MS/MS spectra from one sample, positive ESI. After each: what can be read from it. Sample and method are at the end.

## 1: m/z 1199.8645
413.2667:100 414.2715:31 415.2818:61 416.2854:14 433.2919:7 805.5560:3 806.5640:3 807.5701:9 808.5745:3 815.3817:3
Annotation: Unassigned. Retention time: 6.1 min.

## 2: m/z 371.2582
105.0690:13[C8H9+] 145.1004:45[C11H13+] 147.1167:100[C11H15+] 148.1201:14 157.1018:14[C12H13+] 161.1325:15[C12H17+] 197.1328:15[C15H17+] 199.1474:30[C15H19+] 211.1471:16[C16H19+] 213.1646:15 307.2412:18[C23H31+ (loss of CH2O2 + H2O)] 325.2526:67[C23H33O+ (loss of CH2O2)] 326.2556:12 353.2472:12[C24H33O2+ (loss of H2O)]
Annotation: Composition C24H35O3+; not identified further. Retention time: 5.8 min.

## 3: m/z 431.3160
105.0695:8[C8H9+] 107.0860:22[C8H11+] 109.1012:8[C8H13+] 119.0850:100[C9H11+] 135.0799:72[C9H11O+] 135.1189:11 145.1013:8[C11H13+] 146.1046:9 159.1168:8[C12H15+] 285.1866:11 355.2640:23[C24H35O2+ (loss of C3H8O2)] 393.2779:12 411.2869:16 429.3315:23
Annotation: Tentative composition C27H43O4+. Retention time: 5.9 min.

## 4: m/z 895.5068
109.0280:69[C6H5O2+] 127.0383:31[C6H7O3+] 139.0379:7[C7H7O3+] 169.0487:100[C8H9O4+] 170.0523:11 187.0599:12[C8H11O5+] 211.0588:10[C10H11O5+] 229.0716:54 230.0740:8 289.0923:44[C12H17O8+] 421.3462:12[C30H45O+] 439.3573:23[C30H47O2+] 440.3602:6 457.3696:11
Annotation: Composition C47H75O16+; not identified further. Class: Prenol lipids. Retention time: 6.3 min.

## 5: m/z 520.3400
86.0962:4 104.1067:20[C5H14NO+] 125.0003:7[C2H6O4P+] 166.0637:2 166.0864:2 184.0729:100[C5H15NO4P+] 185.0757:5 258.1098:4 337.2723:3 502.3272:4 504.3493:3 520.3396:15[precursor]
Annotation: LPC 18:2, C26H50NO7P, [M+H]+; lysophosphatidylcholine by its class-specific fragments. Retention time: 6.4 min.

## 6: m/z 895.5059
109.0279:69[C6H5O2+] 110.0302:6 127.0384:37[C6H7O3+] 139.0376:7 169.0494:100[C8H9O4+] 170.0537:11 211.0602:6[C10H11O5+] 229.0696:60[C10H13O6+] 230.0764:10 271.0819:6[C12H15O7+] 289.0921:63[C12H17O8+] 290.0965:12 439.3615:10 457.3691:9
Annotation: Composition C47H75O16+; not identified further. Class: Prenol lipids. Retention time: 6.2 min.

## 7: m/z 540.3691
120.0804:38[C8H10N+] 166.0861:100[C9H12NO2+] 167.0889:10 211.1483:10[C16H19+] 215.1788:8[C16H23+] 229.1594:14 297.2224:6 321.2582:23[C24H33+] 322.2661:7 339.2677:35[C24H35O+] 340.2714:11 483.2480:10 504.3461:35[C33H46NO3+ (loss of 2 H2O)] 505.3503:15
Annotation: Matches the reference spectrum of Phe-DCA. Formula C33H49NO5, ion [M+H]+, structure CC(CCC(=O)NC(Cc1ccccc1)C(=O)O)C1CCC2C3CCC4CC(O)CCC4(C)C3CC(O)C12C. The spectrum does not separate it from Phenylalanine conjugated chenodeoxycholic acid (CC(CCC(=O)NC(Cc1ccccc1)C(=O)O)C1CCC2C3C(O)CC4CC(O)CCC4(C)C3CCC12C). Retention time: 6.4 min.

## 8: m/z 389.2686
145.1009:44[C11H13+] 147.1167:100[C11H15+] 159.1168:18[C12H15+] 161.1322:16[C12H17+] 197.1324:19[C15H17+] 199.1480:31[C15H19+] 211.1479:20[C16H19+] 213.1633:30[C16H21+] 307.2416:29[C23H31+ (loss of CH6O4)] 325.2527:96[C23H33O+ (loss of CH2O2 + H2O)] 326.2552:22 335.2372:22[C24H31O+ (loss of 3 H2O)] 353.2475:30[C24H33O2+ (loss of 2 H2O)] 371.2582:18[C24H35O3+ (loss of H2O)]
Annotation: Composition C24H37O4+; not identified further. Retention time: 5.8 min.

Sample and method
Source: Acinonyx jubatus
Instrument: maXis
Study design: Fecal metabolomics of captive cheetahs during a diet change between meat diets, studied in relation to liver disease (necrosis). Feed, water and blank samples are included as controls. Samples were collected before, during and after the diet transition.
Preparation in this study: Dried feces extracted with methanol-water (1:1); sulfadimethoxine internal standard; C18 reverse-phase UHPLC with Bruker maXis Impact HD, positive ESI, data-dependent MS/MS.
Method: C18 positive ESI maXis
Material: feces
Health: healthy
Time: DAY 19
Dataset: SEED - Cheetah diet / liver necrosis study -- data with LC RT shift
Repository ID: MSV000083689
